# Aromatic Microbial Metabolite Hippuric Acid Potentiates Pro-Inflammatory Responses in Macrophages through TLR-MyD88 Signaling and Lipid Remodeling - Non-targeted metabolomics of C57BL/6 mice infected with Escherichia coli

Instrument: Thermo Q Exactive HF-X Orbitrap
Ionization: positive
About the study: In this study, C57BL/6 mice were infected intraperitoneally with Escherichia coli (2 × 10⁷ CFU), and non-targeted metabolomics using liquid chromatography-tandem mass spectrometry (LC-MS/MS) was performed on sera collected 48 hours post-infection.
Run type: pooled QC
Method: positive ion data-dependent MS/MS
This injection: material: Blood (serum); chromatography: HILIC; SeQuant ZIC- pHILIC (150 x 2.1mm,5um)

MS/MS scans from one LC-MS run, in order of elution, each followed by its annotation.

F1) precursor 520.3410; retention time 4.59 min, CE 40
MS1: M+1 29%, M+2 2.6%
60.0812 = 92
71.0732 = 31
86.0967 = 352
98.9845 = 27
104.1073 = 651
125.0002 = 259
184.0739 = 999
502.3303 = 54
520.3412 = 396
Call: Lipid: LPC 18:2 (C26H50NO7P, [M+H]+).
Peaks: 520.3412: precursor | 502.3303: C26H49NO6P+ (H2O lost) | 184.0739: C5H15NO4P+ | 125.0002: C2H6O4P+ | 104.1073: C5H14NO+ | 86.0967: C5H12N+ | 60.0812: C3H10N+

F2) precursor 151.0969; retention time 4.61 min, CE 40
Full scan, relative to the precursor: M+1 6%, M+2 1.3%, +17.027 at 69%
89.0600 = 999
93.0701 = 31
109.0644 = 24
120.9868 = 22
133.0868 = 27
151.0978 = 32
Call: Ion formula C6H15O4+; adduct and structure open. Likely class: Organooxygen compounds. Confidence 1.00.
Peaks: 151.0978: precursor | 89.0600: C4H9O2+ (C2H6O2 lost)

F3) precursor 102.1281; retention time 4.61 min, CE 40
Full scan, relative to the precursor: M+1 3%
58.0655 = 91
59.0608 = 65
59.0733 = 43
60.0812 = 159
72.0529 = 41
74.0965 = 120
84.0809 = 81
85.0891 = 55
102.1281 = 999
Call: Ion formula C6H16N+; adduct and structure open. Likely class: Organonitrogen compounds. Confidence 0.99.
Peaks: 102.1281: precursor | 74.0965: C4H12N+ (C2H4 lost) | 60.0812: C3H10N+ (C3H6 lost) | 58.0655: C3H8N+ (C3H8 lost)

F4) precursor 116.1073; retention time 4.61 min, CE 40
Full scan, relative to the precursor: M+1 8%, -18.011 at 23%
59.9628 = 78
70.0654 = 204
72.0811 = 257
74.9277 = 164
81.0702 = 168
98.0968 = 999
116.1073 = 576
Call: Ion formula C6H14NO+; adduct and structure open. Confidence 1.00.
Peaks: 116.1073: precursor | 98.0968: C6H12N+ (H2O lost) | 81.0702: C6H9+ (H2O + NH3 lost) | 72.0811: C4H10N+ (C2H4O lost) | 70.0654: C4H8N+ (C2H6O lost)

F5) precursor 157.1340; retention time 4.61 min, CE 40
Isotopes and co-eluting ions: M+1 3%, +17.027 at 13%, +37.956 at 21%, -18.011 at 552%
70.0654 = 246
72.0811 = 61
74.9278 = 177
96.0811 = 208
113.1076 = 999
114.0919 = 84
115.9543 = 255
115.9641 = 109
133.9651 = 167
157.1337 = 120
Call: Ion formula C8H17N2O+; adduct and structure open. Confidence 0.95.
Peaks: 157.1337: precursor | 114.0919: C6H12NO+ (C2H5N lost) | 113.1076: C6H13N2+ (C2H4O lost) | 96.0811: C6H10N+ (C2H7NO lost) | 72.0811: C4H10N+ (C4H7NO lost) | 70.0654: C4H8N+ (C4H9NO lost)

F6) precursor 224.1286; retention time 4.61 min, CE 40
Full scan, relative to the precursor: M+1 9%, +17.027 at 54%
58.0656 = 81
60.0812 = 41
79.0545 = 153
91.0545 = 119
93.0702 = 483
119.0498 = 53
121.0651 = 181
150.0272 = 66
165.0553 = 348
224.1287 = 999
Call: Ion formula C12H18NO3+; adduct and structure open. Confidence 1.00.
Peaks: 224.1287: precursor | 165.0553: C9H9O3+ (C3H9N lost) | 121.0651: C8H9O+ | 119.0498: C8H7O+ | 93.0702: C7H9+ | 91.0545: C7H7+ | 79.0545: C6H7+ | 60.0812: C3H10N+ | 58.0656: C3H8N+
Structure candidates for C12H18NO3 [M]+, most likely first: tyrosine betaine, C[N+](C)(C)C(Cc1ccc(O)cc1)C(=O)O, p=0.10 | C[N+](C)(C)CC(OC(=O)O)c1ccccc1 (in silico), p=0.05 | none of these, p=0.85

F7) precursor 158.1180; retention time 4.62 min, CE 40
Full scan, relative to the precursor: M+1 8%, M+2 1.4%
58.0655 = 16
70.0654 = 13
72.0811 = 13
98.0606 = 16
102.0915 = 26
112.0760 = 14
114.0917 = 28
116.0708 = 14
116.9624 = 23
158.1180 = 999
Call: Ion formula C8H16NO2+; adduct and structure open. Confidence 0.98.
Peaks: 158.1180: precursor | 116.0708: C5H10NO2+ (C3H6 lost) | 114.0917: C6H12NO+ (C2H4O lost) | 112.0760: C6H10NO+ (C2H6O lost) | 102.0915: C5H12NO+ (C3H4O lost) | 98.0606: C5H8NO+ (C3H8O lost) | 72.0811: C4H10N+ (C4H6O2 lost) | 70.0654: C4H8N+ (C4H8O2 lost) | 58.0655: C3H8N+

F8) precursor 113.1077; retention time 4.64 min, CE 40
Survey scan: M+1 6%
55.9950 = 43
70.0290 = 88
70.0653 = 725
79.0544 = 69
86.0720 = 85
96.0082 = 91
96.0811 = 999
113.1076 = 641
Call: Likely formula C6H12N2 ([M+H]+, ion C6H13N2+). Confidence 0.93.
Peaks: 113.1076: precursor | 96.0811: C6H10N+ (NH3 lost) | 70.0653: C4H8N+ (C2H5N lost)

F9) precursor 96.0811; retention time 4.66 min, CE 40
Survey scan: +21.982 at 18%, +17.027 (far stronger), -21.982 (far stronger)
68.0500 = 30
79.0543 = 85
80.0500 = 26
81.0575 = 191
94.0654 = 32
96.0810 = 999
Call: Ion formula C6H10N+; adduct and structure open. Confidence 1.00.
Peaks: 96.0810: precursor | 80.0500: C5H6N+ (CH4 lost) | 79.0543: C6H7+ (NH3 lost) | 68.0500: C4H6N+ (C2H4 lost)

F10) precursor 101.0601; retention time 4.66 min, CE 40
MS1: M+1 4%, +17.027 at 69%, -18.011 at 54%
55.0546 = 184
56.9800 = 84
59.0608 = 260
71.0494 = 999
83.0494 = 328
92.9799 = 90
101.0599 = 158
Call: Ion formula C5H9O2+; adduct and structure open. Possibly formed in the source. Confidence 1.00.
Peaks: 101.0599: precursor | 83.0494: C5H7O+ (H2O lost) | 71.0494: C4H7O+ (CH2O lost) | 55.0546: C4H7+ (CH2O2 lost)

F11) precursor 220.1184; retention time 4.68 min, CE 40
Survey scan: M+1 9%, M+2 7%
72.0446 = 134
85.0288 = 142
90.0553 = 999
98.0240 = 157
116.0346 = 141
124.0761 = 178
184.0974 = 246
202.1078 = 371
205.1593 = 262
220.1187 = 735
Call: pantothenic acid, C9H17NO5, [M+H]+, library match (level 2). SMILES C(O)C(C)(C)C(O)C(=O)NCCC(=O)O. Compound class: Organooxygen compounds.
Peaks: 220.1187: precursor | 202.1078: C9H16NO4+ (H2O lost) | 184.0974: C9H14NO3+ (2 H2O lost) | 124.0761: C7H10NO+ (C2H8O4 lost) | 116.0346: C4H6NO3+ (*C(=O)NCCC(=O)O) | 98.0240: C4H4NO2+ | 90.0553: C3H8NO2+ | 72.0446: C3H6NO+

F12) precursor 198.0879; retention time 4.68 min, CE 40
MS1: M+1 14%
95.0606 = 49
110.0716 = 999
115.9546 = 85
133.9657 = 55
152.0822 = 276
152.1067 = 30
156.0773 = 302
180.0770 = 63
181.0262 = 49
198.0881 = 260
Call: C8H11N3O3, seen as [M+H]+. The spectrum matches N-Acetylhistidine, CC(=O)NC(Cc1cnc[nH]1)C(=O)O (MSI level 2).
Peaks: 198.0881: precursor | 180.0770: C8H10N3O2+ (H2O lost) | 156.0773: C6H10N3O2+ (C2H2O lost) | 152.0822: C7H10N3O+ (CH2O2 lost) | 110.0716: C5H8N3+ histidine immonium | 95.0606: C5H7N2+

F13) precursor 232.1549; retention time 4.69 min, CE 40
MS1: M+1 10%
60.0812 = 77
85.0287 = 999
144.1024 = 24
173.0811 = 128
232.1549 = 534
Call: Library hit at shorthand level: CAR 4:0 | C11H22NO4 | [M]+. Branching and the place of the chain on the backbone are not determined.
Peaks: 232.1549: precursor | 173.0811: C8H13O4+ (C3H9N lost) | 144.1024: C7H14NO2+ (C4H8O2 lost) | 85.0287: C4H5O2+ | 60.0812: C3H10N+

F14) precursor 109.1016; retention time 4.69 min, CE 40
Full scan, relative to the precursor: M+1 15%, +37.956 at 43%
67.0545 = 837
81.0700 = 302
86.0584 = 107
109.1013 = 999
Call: Ion formula C8H13+; adduct and structure open. Confidence 0.96.
Peaks: 109.1013: precursor | 81.0700: C6H9+ (C2H4 lost) | 67.0545: C5H7+ (C3H6 lost)

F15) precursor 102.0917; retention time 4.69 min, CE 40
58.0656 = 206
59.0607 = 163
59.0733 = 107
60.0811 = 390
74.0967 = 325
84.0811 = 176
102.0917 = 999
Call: Ion formula C5H12NO+; adduct and structure open. Possibly formed in the source. Confidence 0.93.
Peaks: 102.0917: precursor | 84.0811: C5H10N+ (H2O lost) | 74.0967: C4H12N+ (CO lost) | 60.0811: C3H10N+ (C2H2O lost) | 58.0656: C3H8N+ (C2H4O lost)

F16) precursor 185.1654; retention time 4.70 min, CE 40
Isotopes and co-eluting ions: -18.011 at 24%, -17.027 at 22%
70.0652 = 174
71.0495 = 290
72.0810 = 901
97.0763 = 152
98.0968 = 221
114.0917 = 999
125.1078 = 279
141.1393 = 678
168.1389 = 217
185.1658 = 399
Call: Ion formula C10H21N2O+; adduct and structure open. Confidence 0.95.
Peaks: 185.1658: precursor | 168.1389: C10H18NO+ (NH3 lost) | 141.1393: C8H17N2+ (C2H4O lost) | 125.1078: C7H13N2+ (C3H8O lost) | 114.0917: C6H12NO+ (C4H9N lost) | 98.0968: C6H12N+ (C4H9NO lost) | 97.0763: C5H9N2+ (C5H12O lost) | 72.0810: C4H10N+ | 71.0495: C4H7O+ | 70.0652: C4H8N+

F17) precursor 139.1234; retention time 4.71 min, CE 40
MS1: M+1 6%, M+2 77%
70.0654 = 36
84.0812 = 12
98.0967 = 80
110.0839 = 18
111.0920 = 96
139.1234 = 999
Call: Ion formula C8H15N2+; adduct and structure open. Confidence 1.00.
Peaks: 139.1234: precursor | 111.0920: C6H11N2+ (C2H4 lost) | 98.0967: C6H12N+ (C2H3N lost) | 84.0812: C5H10N+ (C3H5N lost) | 70.0654: C4H8N+ (C4H7N lost)

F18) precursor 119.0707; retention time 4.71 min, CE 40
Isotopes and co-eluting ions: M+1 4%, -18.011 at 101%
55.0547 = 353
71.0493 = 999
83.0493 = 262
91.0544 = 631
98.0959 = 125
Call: Ion formula C5H11O3+; adduct and structure open. Possibly formed in the source. Confidence 1.00.
Peaks: 83.0493: C5H7O+ (2 H2O lost) | 71.0493: C4H7O+ (CH4O2 lost) | 55.0547: C4H7+ (CH2O2 + H2O lost)

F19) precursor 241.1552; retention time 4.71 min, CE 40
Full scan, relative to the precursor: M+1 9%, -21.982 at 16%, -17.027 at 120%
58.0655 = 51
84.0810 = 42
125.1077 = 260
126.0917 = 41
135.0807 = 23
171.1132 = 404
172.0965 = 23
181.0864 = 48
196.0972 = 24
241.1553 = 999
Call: Tentative composition C12H21N2O3+. Confidence 0.78.
Peaks: 241.1553: precursor | 196.0972: C10H14NO3+ (C2H7N lost) | 181.0864: C10H13O3+ (C2H8N2 lost) | 172.0965: C8H14NO3+ (C4H7N lost) | 171.1132: C8H15N2O2+ (C4H6O lost) | 135.0807: C9H11O+ | 126.0917: C7H12NO+ | 125.1077: C7H13N2+ | 84.0810: C5H10N+ | 58.0655: C3H8N+

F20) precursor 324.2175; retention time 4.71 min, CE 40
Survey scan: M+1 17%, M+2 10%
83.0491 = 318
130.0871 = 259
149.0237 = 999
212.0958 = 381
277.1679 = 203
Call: Ion formula C18H30NO4+; adduct and structure open. Likely class: Benzene and substituted derivatives. Confidence 0.92.
Peaks: 277.1679: C16H23NO3+• | 149.0237: C8H5O3+ | 83.0491: C5H7O+

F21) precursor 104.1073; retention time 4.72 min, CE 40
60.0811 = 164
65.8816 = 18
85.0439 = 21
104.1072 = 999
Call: Ion formula C5H14NO+; adduct and structure open. Possibly formed in the source. Confidence 1.00.
Peaks: 104.1072: precursor | 60.0811: C3H10N+ (C2H4O lost)

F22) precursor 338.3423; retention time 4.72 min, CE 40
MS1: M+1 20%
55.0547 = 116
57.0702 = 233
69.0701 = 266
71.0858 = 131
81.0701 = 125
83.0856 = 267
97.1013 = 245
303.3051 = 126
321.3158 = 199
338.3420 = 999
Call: Lipid FA 22:1 amide (C22H43NO, [M+H]+), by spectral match.
Peaks: 338.3420: precursor | 321.3158: C22H41O+ (NH3 lost) | 303.3051: C22H39+ (H2O + NH3 lost) | 97.1013: C7H13+ | 83.0856: C6H11+ | 81.0701: C6H9+ | 71.0858: C5H11+ | 69.0701: C5H9+ | 57.0702: C4H9+ | 55.0547: C4H7+

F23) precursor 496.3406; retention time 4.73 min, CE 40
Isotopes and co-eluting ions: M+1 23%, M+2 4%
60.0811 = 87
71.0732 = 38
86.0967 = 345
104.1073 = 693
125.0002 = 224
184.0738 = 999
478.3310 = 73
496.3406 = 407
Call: Lipid: LPC 16:0 (C24H50NO7P, [M+H]+).
Peaks: 496.3406: precursor | 478.3310: C24H49NO6P+ (H2O lost) | 184.0738: C5H15NO4P+ | 125.0002: C2H6O4P+ | 104.1073: C5H14NO+ | 86.0967: C5H12N+ | 60.0811: C3H10N+

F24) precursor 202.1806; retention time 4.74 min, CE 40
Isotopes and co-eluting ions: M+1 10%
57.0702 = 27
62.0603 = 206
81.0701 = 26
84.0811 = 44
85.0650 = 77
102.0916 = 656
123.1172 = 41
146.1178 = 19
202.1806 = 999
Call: Putatively 4-Hydroxy-1-(2-hydroxyethyl)-2,2,6,6-tetramethylpiperidine (C11H23NO2, [M+H]+): CC1(C)CC(O)CC(C)(C)N1CCO.
Peaks: 202.1806: precursor | 146.1178: C7H16NO2+ (C4H8 lost) | 123.1172: C9H15+ (C2H9NO2 lost) | 102.0916: C5H12NO+ | 85.0650: C5H9O+ | 84.0811: C5H10N+ tetrahydropyridinium (piperidine type) | 81.0701: C6H9+ | 62.0603: C2H8NO+

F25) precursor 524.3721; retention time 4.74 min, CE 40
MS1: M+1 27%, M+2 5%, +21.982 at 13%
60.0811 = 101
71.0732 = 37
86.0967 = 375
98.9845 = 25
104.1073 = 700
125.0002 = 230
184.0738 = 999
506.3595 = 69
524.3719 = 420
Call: [M+H]+ of LPC 18:0, C26H54NO7P (rule-based lipid annotation).
Peaks: 524.3719: precursor | 184.0738: C5H15NO4P+ | 125.0002: C2H6O4P+ | 104.1073: C5H14NO+ | 86.0967: C5H12N+ | 60.0811: C3H10N+

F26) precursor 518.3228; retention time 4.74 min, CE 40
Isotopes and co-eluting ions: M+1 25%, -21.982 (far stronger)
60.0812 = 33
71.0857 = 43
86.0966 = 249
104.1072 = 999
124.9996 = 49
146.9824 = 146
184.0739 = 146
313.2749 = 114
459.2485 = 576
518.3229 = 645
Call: [M+Na]+ of LPC 16:0, C24H50NO7P; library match, given at the level the spectrum supports. Branching and the place of the chain on the backbone are not determined. (lysophosphatidylcholine).
Peaks: 518.3229: precursor | 459.2485: C21H41NaO7P+ (C3H9N lost) | 313.2749: C19H37O3+ | 146.9824: C2H5NaO4P+ | 104.1072: C5H14NO+ | 86.0966: C5H12N+ | 71.0857: C5H11+ | 60.0812: C3H10N+

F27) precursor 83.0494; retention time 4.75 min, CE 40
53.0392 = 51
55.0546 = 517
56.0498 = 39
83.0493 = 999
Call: Ion formula C5H7O+; adduct and structure open. Possibly formed in the source. Confidence 1.00.
Peaks: 83.0493: precursor | 55.0546: C4H7+ (CO lost) | 53.0392: C4H5+ (CH2O lost)

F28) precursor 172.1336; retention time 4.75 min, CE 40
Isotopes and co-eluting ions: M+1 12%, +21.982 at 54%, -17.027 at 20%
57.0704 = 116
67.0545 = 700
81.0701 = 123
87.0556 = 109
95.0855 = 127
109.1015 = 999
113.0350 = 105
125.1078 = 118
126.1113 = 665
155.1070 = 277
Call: Ion formula C9H18NO2+; adduct and structure open. Confidence 1.00.
Peaks: 155.1070: C9H15O2+ (NH3 lost) | 109.1015: C8H13+ (CH5NO2 lost) | 95.0855: C7H11+ (C2H7NO2 lost) | 81.0701: C6H9+ (C3H9NO2 lost) | 67.0545: C5H7+ | 57.0704: C4H9+

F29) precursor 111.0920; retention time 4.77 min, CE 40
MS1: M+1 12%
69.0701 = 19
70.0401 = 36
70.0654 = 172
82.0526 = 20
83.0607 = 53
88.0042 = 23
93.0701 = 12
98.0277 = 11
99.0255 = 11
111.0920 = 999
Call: Ion formula C6H11N2+; adduct and structure open. Confidence 0.99.
Peaks: 111.0920: precursor | 83.0607: C4H7N2+ (C2H4 lost) | 70.0654: C4H8N+ (C2H3N lost) | 69.0701: C5H9+ (CH2N2 lost)

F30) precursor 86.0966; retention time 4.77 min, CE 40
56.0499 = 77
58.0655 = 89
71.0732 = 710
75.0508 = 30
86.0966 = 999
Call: Ion formula C5H12N+; adduct and structure open. Possibly formed in the source. Confidence 0.98.
Peaks: 86.0966: precursor | 58.0655: C3H8N+ (C2H4 lost) | 56.0499: C3H6N+ (C2H6 lost)

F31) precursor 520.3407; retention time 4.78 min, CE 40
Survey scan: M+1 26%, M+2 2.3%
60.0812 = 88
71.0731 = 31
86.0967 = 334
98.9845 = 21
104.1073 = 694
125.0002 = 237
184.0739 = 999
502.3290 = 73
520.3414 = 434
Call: Fragments are those of a lysophosphatidylcholine. Mass fits LPC 18:2, C26H50NO7P, as [M+H]+.
Peaks: 520.3414: precursor | 502.3290: C26H49NO6P+ (H2O lost) | 184.0739: C5H15NO4P+ | 125.0002: C2H6O4P+ | 104.1073: C5H14NO+ | 86.0967: C5H12N+ | 60.0812: C3H10N+

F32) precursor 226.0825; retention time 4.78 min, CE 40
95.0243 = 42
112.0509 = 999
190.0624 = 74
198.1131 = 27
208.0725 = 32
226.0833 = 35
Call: Ion formula C9H12N3O4+; adduct and structure open. Confidence 1.00.
Peaks: 226.0833: precursor | 190.0624: C9H8N3O2+ (2 H2O lost) | 112.0509: C4H6N3O+ | 95.0243: C4H3N2O+
Structure candidates for C9H11N3O4 [M+H]+, most likely first: 3'-deoxy-3',4'-didehydro-cytidine, Nc1ccn(C2OC(CO)=CC2O)c(=O)n1, p=0.16 | Ancitabine, N=c1ccn2c(n1)OC1C(O)C(CO)OC12, p=0.15 | Nc1ccn(C2CC(O)C(C=O)O2)c(=O)n1, p=0.11 | none of these, p=0.58

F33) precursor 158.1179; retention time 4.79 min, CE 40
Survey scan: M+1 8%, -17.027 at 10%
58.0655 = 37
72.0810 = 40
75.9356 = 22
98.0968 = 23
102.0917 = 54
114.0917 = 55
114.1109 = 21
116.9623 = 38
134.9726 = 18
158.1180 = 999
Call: Ion formula C8H16NO2+; adduct and structure open. Confidence 0.98.
Peaks: 158.1180: precursor | 114.0917: C6H12NO+ (C2H4O lost) | 102.0917: C5H12NO+ (C3H4O lost) | 98.0968: C6H12N+ (C2H4O2 lost) | 72.0810: C4H10N+ (C4H6O2 lost) | 58.0655: C3H8N+

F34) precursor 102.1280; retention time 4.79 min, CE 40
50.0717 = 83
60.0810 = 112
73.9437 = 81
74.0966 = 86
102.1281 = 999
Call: Ion formula C6H16N+; adduct and structure open. Likely class: Organonitrogen compounds. Confidence 1.00.
Peaks: 102.1281: precursor | 74.0966: C4H12N+ (C2H4 lost) | 60.0810: C3H10N+ (C3H6 lost)

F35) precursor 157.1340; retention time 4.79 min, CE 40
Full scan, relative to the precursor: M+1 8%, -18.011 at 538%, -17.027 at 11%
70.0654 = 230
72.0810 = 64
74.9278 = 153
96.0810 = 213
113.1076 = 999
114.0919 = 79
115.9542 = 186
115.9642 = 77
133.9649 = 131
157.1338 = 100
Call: Ion formula C8H17N2O+; adduct and structure open. Confidence 0.95.
Peaks: 157.1338: precursor | 114.0919: C6H12NO+ (C2H5N lost) | 113.1076: C6H13N2+ (C2H4O lost) | 96.0810: C6H10N+ (C2H7NO lost) | 72.0810: C4H10N+ (C4H7NO lost) | 70.0654: C4H8N+ (C4H9NO lost)

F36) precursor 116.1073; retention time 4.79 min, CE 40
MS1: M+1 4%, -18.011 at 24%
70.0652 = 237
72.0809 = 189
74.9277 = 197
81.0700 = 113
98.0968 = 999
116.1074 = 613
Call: Ion formula C6H14NO+; adduct and structure open. Confidence 1.00.
Peaks: 116.1074: precursor | 98.0968: C6H12N+ (H2O lost) | 81.0700: C6H9+ (H2O + NH3 lost) | 72.0809: C4H10N+ (C2H4O lost) | 70.0652: C4H8N+ (C2H6O lost)

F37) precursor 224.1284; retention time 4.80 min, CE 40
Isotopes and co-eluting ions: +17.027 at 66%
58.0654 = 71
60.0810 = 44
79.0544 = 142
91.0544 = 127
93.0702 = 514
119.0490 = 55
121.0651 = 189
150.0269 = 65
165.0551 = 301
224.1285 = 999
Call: Ion formula C12H18NO3+; adduct and structure open. Confidence 1.00.
Peaks: 224.1285: precursor | 165.0551: C9H9O3+ (C3H9N lost) | 121.0651: C8H9O+ | 119.0490: C8H7O+ | 93.0702: C7H9+ | 91.0544: C7H7+ | 79.0544: C6H7+ | 60.0810: C3H10N+ | 58.0654: C3H8N+
Structure candidates for C12H18NO3 [M]+, most likely first: tyrosine betaine, C[N+](C)(C)C(Cc1ccc(O)cc1)C(=O)O, p=0.10 | C[N+](C)(C)CC(OC(=O)O)c1ccccc1 (in silico), p=0.05 | none of these, p=0.85

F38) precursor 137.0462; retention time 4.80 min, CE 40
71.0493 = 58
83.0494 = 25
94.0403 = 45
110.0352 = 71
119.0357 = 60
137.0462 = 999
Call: Likely formula C5H4N4O ([M+H]+, ion C5H5N4O+). Confidence 0.93.
Peaks: 137.0462: precursor | 119.0357: C5H3N4+ (H2O lost) | 110.0352: C4H4N3O+ (HCN lost) | 94.0403: C4H4N3+ (HNCO lost)
Structure candidates for C5H4N4O [M+H]+, most likely first: Hypoxanthine, Oc1ncnc2nc[nH]c12, p=0.41 | Allopurinol, Oc1ncnc2n[nH]cc12, p=0.10 | 2-Hydroxypurine, O=c1ncc2[nH]cnc2[nH]1, p=0.07 | none of these, p=0.42
